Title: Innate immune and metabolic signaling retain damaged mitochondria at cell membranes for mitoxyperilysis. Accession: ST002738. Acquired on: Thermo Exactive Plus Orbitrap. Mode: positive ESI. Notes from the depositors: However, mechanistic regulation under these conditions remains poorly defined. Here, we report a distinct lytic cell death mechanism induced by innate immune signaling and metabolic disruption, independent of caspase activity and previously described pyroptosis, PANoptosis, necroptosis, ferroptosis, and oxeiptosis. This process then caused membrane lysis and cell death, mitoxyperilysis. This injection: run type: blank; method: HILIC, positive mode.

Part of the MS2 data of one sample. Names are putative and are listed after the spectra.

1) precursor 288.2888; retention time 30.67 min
* 271.263 | 83 C17H35O2+
* 229.197 | 68
* 132.849 | 58
* 115.069 | 53
* 71.086 | 100 C5H11+
* 63.040 | 41
* 57.070 | 63 C4H9+
2) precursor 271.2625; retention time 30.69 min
* 271.263 | 45 C17H35O2+ (precursor)
* 135.117 | 7 C10H15+
* 131.107 | 9 C7H15O2+
* 117.091 | 29 C6H13O2+
* 111.080 | 6 C7H11O+
* 109.101 | 9 C8H13+
* 103.075 | 52 C5H11O2+
* 97.101 | 23 C7H13+
* 97.065 | 10 C6H9O+
* 95.085 | 15 C7H11+
* 89.060 | 11
* 85.101 | 23 C6H13+
* 83.085 | 33 C6H11+
* 81.070 | 15 C6H9+
* 73.065 | 12 C4H9O+
* 71.086 | 57 C5H11+
* 71.049 | 6 C4H7O+
* 69.070 | 42 C5H9+
* 67.054 | 10 C5H7+
* 59.049 | 8 C3H7O+
* 57.070 | 100 C4H9+
* 55.055 | 22 C4H7+
3) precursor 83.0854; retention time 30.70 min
* 83.086 | 9 C6H11+ (precursor)
* 56.050 | 8
* 55.055 | 100 C4H7+

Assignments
1 (288.2888): The ion is C17H38NO2+. Confidence 1.00.
2 (271.2625): The ion is C17H35O2+.
3 (83.0854): The ion is C6H11+. May be an in-source fragment. Confidence 0.99.
